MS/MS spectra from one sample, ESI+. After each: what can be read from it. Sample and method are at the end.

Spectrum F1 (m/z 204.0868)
# high (over 20%)
138.055 [C7H8NO2+ (loss of CH6O3)], 126.055 [C6H8NO2+ (loss of C2H6O3)], 149.024, 85.029 [C4H5O2+], 144.066 [C6H10NO3+ (loss of C2H4O2)], 204.086 [C8H14NO5+ (precursor)], 84.045 [C4H6NO+], 176.071, 97.029 [C5H5O2+], 113.964
# mid (5 to 20%)
168.065 [C8H10NO3+ (loss of 2 H2O)], 127.039 [C6H7O3+ (loss of C2H7NO2)], 186.076 [C8H12NO4+ (loss of H2O)], 114.055 [C5H8NO2+ (loss of C3H6O3)], 98.060 [C5H8NO+], 96.045 [C5H6NO+], 60.045 [C2H6NO+], 160.060 [C6H10NO4+ (loss of C2H4O)]
Annotation: The ion is C8H14NO5+. Likely class: Organooxygen compounds. It comes off at 5.2 min.

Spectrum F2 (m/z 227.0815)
# high (over 20%)
213.066 [C12H9N2O2+ (loss of CH2)], 185.071 [C11H9N2O+ (loss of C2H2O)], 227.082 [C13H11N2O2+ (precursor)], 210.113, 195.055 [C12H7N2O+ (loss of CH4O)]
# mid (5 to 20%)
214.069, 192.102, 180.114, 130.050, 95.086
# low (up to 5%)
186.074, 81.071, 109.102, 84.045 [C4H6NO+], 164.107
Annotation: C13H11N2O2+; most likely C13H10N2O2 as [M+H]+. No structure assigned. It comes off at 5.2 min.
Ranked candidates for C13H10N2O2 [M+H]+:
- 0.16 COC(=O)c1nccc2c1[nH]c1ccccc12
- 0.09 COC(=O)c1cc2c3ccccc3nc-2c[nH]1 (in silico)
- 0.75 not listed

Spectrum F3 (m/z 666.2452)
# high (over 20%)
145.050 [C6H9O4+], 85.029 [C4H5O2+], 127.039 [C6H7O3+], 163.060 [C6H11O5+], 97.029 [C5H5O2+]
# mid (5 to 20%)
311.294, 109.029 [C6H5O2+], 91.039 [C3H7O3+], 146.053, 89.060 [C4H9O2+]
# low (up to 5%)
87.045 [C4H7O2+], 99.044 [C5H7O2+], 115.087, 86.033, 69.034 [C4H5O+]
Annotation: C24H44NO20+; most likely C24H40O20 as [M+NH4]+. No structure assigned. Likely class: Organooxygen compounds. It comes off at 5.1 min.
Ranked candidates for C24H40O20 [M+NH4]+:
- 0.07 Cyclotetraglucose, OCC1OC2OCC3OC(OC4C(O)C(CO)OC(OCC5OC(OC(C1O)C2O)C(O)C(O)C5O)C4O)C(O)C(O)C3O
- 0.05 OC1C2COC3OC(COC4OC(COC5OC(COC(O2)C(O)C1O)C(O)C(O)C5O)C(O)C(O)C4O)C(O)C(O)C3O
- 0.88 not listed

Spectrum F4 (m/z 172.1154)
# high (over 20%)
57.071 [C4H9+], 116.053 [C5H10NS+ (loss of C4H8)], 59.991 [CH2NS+]
# mid (5 to 20%)
98.985, 89.072, 172.115 [C9H18NS+ (precursor)], 170.096
# low (up to 5%)
114.055, 72.045, 109.102 [C8H13+ (loss of CH5NS)], 58.074
Annotation: C9H18NS+; most likely C9H17NS as [M+H]+. No structure assigned. It comes off at 5.2 min.
Ranked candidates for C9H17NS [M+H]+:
- 0.15 CC(C)CCCCCN=C=S (in silico)
- 0.09 1-isothiocyanato-2,4,4-trimethylpentane, CC(CN=C=S)CC(C)(C)C
- 0.07 2-isothiocyanato-2,4,4-trimethylpentane, CC(C)(C)CC(C)(C)N=C=S
- 0.69 not listed

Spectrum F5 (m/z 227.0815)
# high (over 20%)
213.066 [C12H9N2O2+ (loss of CH2)], 185.071 [C11H9N2O+ (loss of C2H2O)]
# mid (5 to 20%)
227.083 [C13H11N2O2+ (precursor)], 195.056 [C12H7N2O+ (loss of CH4O)], 210.113, 214.070, 192.102, 180.114, 95.086, 130.050
# low (up to 5%)
84.045 [C4H6NO+], 186.075, 109.102
Annotation: C13H11N2O2+; most likely C13H10N2O2 as [M+H]+. No structure assigned. It comes off at 5.0 min.
Ranked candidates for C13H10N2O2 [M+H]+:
- 0.16 COC(=O)c1nccc2c1[nH]c1ccccc12
- 0.09 COC(=O)c1cc2c3ccccc3nc-2c[nH]1 (in silico)
- 0.75 not listed

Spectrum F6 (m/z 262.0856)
# high (over 20%)
245.059 [C9H13N2O4S+ (loss of NH3)], 130.061 [C4H8N3O2+], 158.081 [C7H12NO3+]
# mid (5 to 20%)
128.107 [C7H14NO+], 131.081 [C5H11N2O2+], 60.082 [C3H10N+], 60.045 [C2H6NO+], 204.087, 130.050 [C5H8NO3+], 260.113, 186.076 [C8H12NO4+ (loss of CH4N2S)], 246.063, 149.023 [C8H5O3+], 84.045 [C4H6NO+], 144.066 [C6H10NO3+], 243.134, 244.117, 98.035 [C3H4N3O+]
Annotation: Best ion formula, uncertain: C9H16N3O4S+. It comes off at 5.3 min.

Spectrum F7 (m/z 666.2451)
# high (over 20%)
145.050 [C6H9O4+], 85.029 [C4H5O2+], 127.039 [C6H7O3+], 163.060 [C6H11O5+]
# mid (5 to 20%)
97.029 [C5H5O2+], 311.295, 91.040 [C3H7O3+], 109.029 [C6H5O2+], 69.034 [C4H5O+]
# low (up to 5%)
89.060 [C4H9O2+]
Annotation: C24H44NO20+; most likely C24H40O20 as [M+NH4]+. No structure assigned. Likely class: Organooxygen compounds. It comes off at 5.3 min.
Ranked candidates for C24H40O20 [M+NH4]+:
- 0.07 Cyclotetraglucose, OCC1OC2OCC3OC(OC4C(O)C(CO)OC(OCC5OC(OC(C1O)C2O)C(O)C(O)C5O)C4O)C(O)C(O)C3O
- 0.05 OC1C2COC3OC(COC4OC(COC5OC(COC(O2)C(O)C1O)C(O)C(O)C5O)C(O)C(O)C4O)C(O)C(O)C3O
- 0.88 not listed

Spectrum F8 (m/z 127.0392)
# high (over 20%)
109.029 [C6H5O2+ (loss of H2O)], 98.985, 81.034 [C5H5O+ (loss of CH2O2)], 125.071, 83.061, 127.039 [C6H7O3+ (precursor)], 69.034 [C4H5O+ (loss of C2H2O2)], 114.055
# mid (5 to 20%)
68.050, 97.029 [C5H5O2+ (loss of CH2O)], 85.029 [C4H5O2+ (loss of C2H2O)], 53.040 [C4H5+ (loss of C2H2O3)], 99.045 [C5H7O2+ (loss of CO)], 84.045, 85.077, 55.019 [C3H3O+ (loss of C3H4O2)], 82.066, 71.050 [C4H7O+ (loss of C2O2)]
Annotation: The ion is C6H7O3+. May be an in-source fragment. It comes off at 5.1 min.

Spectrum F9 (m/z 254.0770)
# high (over 20%)
197.056 [C8H9N2O4+ (loss of C2H3NO)]
# mid (5 to 20%)
179.045 [C8H7N2O3+ (loss of C2H5NO2)], 254.078, 198.059
# low (up to 5%)
181.109
Annotation: C10H12N3O5+; most likely C10H11N3O5 as [M+H]+. No structure assigned. Likely class: Carboxylic acids and derivatives. It comes off at 5.3 min.
Ranked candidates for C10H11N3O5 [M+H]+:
- 0.15 O=C(O)CNC(=O)c1c(O)nc2n(c1=O)CCC2 (in silico)
- 0.03 O=C(O)CNC(=O)c1c(O)c2c([nH]c1=O)CNC2
- 0.82 not listed

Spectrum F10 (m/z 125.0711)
# high (over 20%)
125.071 [C6H9N2O+ (precursor)], 83.061 [C4H7N2+ (loss of C2H2O)], 94.066
# mid (5 to 20%)
109.029, 98.985, 123.056, 81.034 [C5H5O+ (loss of CH4N2)], 69.034 [C4H5O+ (loss of C2H4N2)], 85.029, 123.081, 97.029
# low (up to 5%)
84.045 [C4H6NO+ (loss of C2H3N)], 82.053, 95.069, 53.040 [C4H5+ (loss of C2H4N2O)], 84.064
Annotation: C6H9N2O+; most likely C6H8N2O as [M+H]+. No structure assigned. It comes off at 5.2 min.

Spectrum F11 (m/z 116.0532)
# high (over 20%)
88.022 [C3H6NS+ (loss of C2H4)], 59.991 [CH2NS+ (loss of C4H8)]
# mid (5 to 20%)
114.092, 74.097, 73.048, 72.045, 116.053 [C5H10NS+ (precursor)], 70.066 [C4H8N+ (loss of CH2S)], 91.058
# low (up to 5%)
82.995, 114.055
Annotation: The ion is C5H10NS+. May be an in-source fragment. It comes off at 5.2 min.

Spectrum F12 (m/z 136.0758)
# high (over 20%)
136.076 [C8H10NO+ (precursor)]
# mid (5 to 20%)
81.071 [C6H9+ (loss of C2HNO)], 95.086, 94.066 [C6H8N+ (loss of C2H2O)], 134.063, 95.050 [C6H7O+ (loss of C2H3N)]
# low (up to 5%)
108.081 [C7H10N+ (loss of CO)], 93.058 [C6H7N+•], 120.045 [C7H6NO+ (loss of CH4)], 107.086, 93.070 [C7H9+ (loss of HNCO)], 134.096, 109.040, 88.022, 126.055, 96.045 [C5H6NO+ (loss of C3H4)], 79.055 [C6H7+ (loss of C2H3NO)], 69.071 [C5H9+ (loss of C3HNO)]
Annotation: The ion is C8H10NO+. It comes off at 5.0 min.

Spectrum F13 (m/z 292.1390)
# high (over 20%)
292.139 [C12H22NO7+ (precursor)]
# mid (5 to 20%)
128.071 [C6H10NO2+], 274.128 [C12H20NO6+ (loss of H2O)]
# low (up to 5%)
244.118 [C11H18NO5+ (loss of CH4O2)], 256.119 [C12H18NO5+ (loss of 2 H2O)], 274.093, 172.097 [C8H14NO3+], 69.034 [C4H5O+], 110.060 [C6H8NO+], 130.050 [C5H8NO3+], 275.100, 162.077 [C6H12NO4+], 161.060 [C10H9O2+], 85.029 [C4H5O2+], 246.097, 101.060 [C5H9O2+], 136.062, 227.103
Annotation: Best ion formula, uncertain: C12H22NO7+. It comes off at 5.0 min.

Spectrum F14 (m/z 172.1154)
# high (over 20%)
57.071 [C4H9+], 116.053 [C5H10NS+ (loss of C4H8)], 59.991 [CH2NS+], 98.985
# mid (5 to 20%)
89.072, 172.115 [C9H18NS+ (precursor)], 170.097, 72.045
# low (up to 5%)
114.055, 130.159, 109.102 [C8H13+ (loss of CH5NS)]
Annotation: C9H18NS+; most likely C9H17NS as [M+H]+. No structure assigned. It comes off at 5.4 min.
Ranked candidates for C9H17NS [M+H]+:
- 0.15 CC(C)CCCCCN=C=S (in silico)
- 0.09 1-isothiocyanato-2,4,4-trimethylpentane, CC(CN=C=S)CC(C)(C)C
- 0.07 2-isothiocyanato-2,4,4-trimethylpentane, CC(C)(C)CC(C)(C)N=C=S
- 0.69 not listed

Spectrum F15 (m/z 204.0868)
# high (over 20%)
138.055 [C7H8NO2+ (loss of CH6O3)], 126.055 [C6H8NO2+ (loss of C2H6O3)], 176.071, 204.087 [C8H14NO5+ (precursor)], 149.023, 144.066 [C6H10NO3+ (loss of C2H4O2)], 85.029 [C4H5O2+], 84.045 [C4H6NO+], 97.029 [C5H5O2+], 168.066 [C8H10NO3+ (loss of 2 H2O)]
# mid (5 to 20%)
113.964, 186.076 [C8H12NO4+ (loss of H2O)], 127.039 [C6H7O3+ (loss of C2H7NO2)], 96.045 [C5H6NO+], 98.985, 114.055 [C5H8NO2+ (loss of C3H6O3)], 98.061 [C5H8NO+], 55.055 [C4H7+]
Annotation: The ion is C8H14NO5+. Likely class: Organooxygen compounds. It comes off at 5.1 min.

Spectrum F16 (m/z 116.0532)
# high (over 20%)
88.022 [C3H6NS+ (loss of C2H4)], 59.991 [CH2NS+ (loss of C4H8)]
# mid (5 to 20%)
73.048, 74.097, 114.092, 116.053 [C5H10NS+ (precursor)], 72.045, 70.066 [C4H8N+ (loss of CH2S)], 91.058
# low (up to 5%)
92.000, 114.055, 82.995
Annotation: The ion is C5H10NS+. May be an in-source fragment. It comes off at 5.0 min.

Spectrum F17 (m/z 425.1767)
# high (over 20%)
126.055 [C6H8NO2+], 204.087 [C8H14NO5+], 138.055 [C7H8NO2+]
# mid (5 to 20%)
71.086 [C5H11+], 186.076 [C8H12NO4+], 155.070 [C8H11O3+], 57.071 [C4H9+], 85.102 [C6H13+], 84.045 [C4H6NO+], 144.066 [C6H10NO3+], 168.066 [C8H10NO3+], 89.060 [C4H9O2+], 81.071 [C6H9+], 127.059, 133.086 [C6H13O3+]
# low (up to 5%)
157.097 [C7H13N2O2+], 165.070 [C13H9+], 95.086 [C7H11+]
Annotation: C16H29N2O11+; most likely C16H28N2O11 as [M+H]+. No structure assigned. It comes off at 5.1 min.
Ranked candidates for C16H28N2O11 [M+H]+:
- 0.14 NAGOS-2, CC(=O)NC1C(O)OC(CO)C(OC2OC(CO)C(O)C(O)C2NC(C)=O)C1O
- 0.09 GlcpNAc-(1->3)-GalpNAc, CC(=O)NC1C(OC2C(O)C(CO)OC(O)C2NC(C)=O)OC(CO)C(O)C1O
- 0.05 CC(=O)NC1C(O)OC(COC2OC(CO)C(O)C(O)C2NC(C)=O)C(O)C1O
- 0.72 not listed

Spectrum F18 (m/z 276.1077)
# high (over 20%)
276.108 [C11H18NO7+ (precursor)], 258.097 [C11H16NO6+ (loss of H2O)], 114.055 [C5H8NO2+]
# mid (5 to 20%)
130.050 [C5H8NO3+], 259.100, 128.071 [C6H10NO2+], 240.087 [C11H14NO5+ (loss of 2 H2O)], 126.055 [C6H8NO2+], 210.076 [C10H12NO4+ (loss of CH6O3)], 230.103 [C10H16NO5+ (loss of CH2O2)], 138.055 [C7H8NO2+], 84.045 [C4H6NO+]
# low (up to 5%)
172.108, 212.091 [C10H14NO4+ (loss of CH2O2 + H2O)]
Annotation: C11H18NO7+; most likely C11H17NO7 as [M+H]+. No structure assigned. It comes off at 5.3 min.

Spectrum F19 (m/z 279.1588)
# high (over 20%)
149.023 [C8H5O3+]
# mid (5 to 20%)
149.074, 189.980, 57.071 [C4H9+], 130.050, 150.027, 259.100, 219.097, 277.111, 260.110, 116.053
# low (up to 5%)
231.990, 234.149
Annotation: C16H23O4+; most likely C16H22O4 as [M+H]+. No structure assigned. Likely class: Benzene and substituted derivatives. It comes off at 5.1 min.
Ranked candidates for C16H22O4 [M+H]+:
- 0.07 Dibutyl phthalate, CCCCOC(=O)c1ccccc1C(=O)OCCCC
- 0.03 Diisobutyl phthalate, CC(C)COC(=O)c1ccccc1C(=O)OCC(C)C
- 0.90 not listed

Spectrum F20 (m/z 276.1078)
# high (over 20%)
258.097 [C11H16NO6+ (loss of H2O)], 276.108 [C11H18NO7+ (precursor)], 114.055 [C5H8NO2+]
# mid (5 to 20%)
130.050 [C5H8NO3+], 259.101, 210.076 [C10H12NO4+ (loss of CH6O3)], 240.087 [C11H14NO5+ (loss of 2 H2O)], 187.982, 128.071 [C6H10NO2+], 126.055 [C6H8NO2+], 189.980, 172.108, 138.055 [C7H8NO2+], 230.103 [C10H16NO5+ (loss of CH2O2)]
# low (up to 5%)
147.076, 84.045 [C4H6NO+]
Annotation: C11H18NO7+; most likely C11H17NO7 as [M+H]+. No structure assigned. It comes off at 5.1 min.

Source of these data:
Organism or sample type: Streptomyces nojiriensis
Acquired on: Q Exactive HF
Run details: genome: CP071139; genotype: wild type; strain: JCM 3382; material: culture extract
Title: LC-MS/MS analaysis of Streptomyces nojiriensis JCM 3382 for secondary metabolite screening
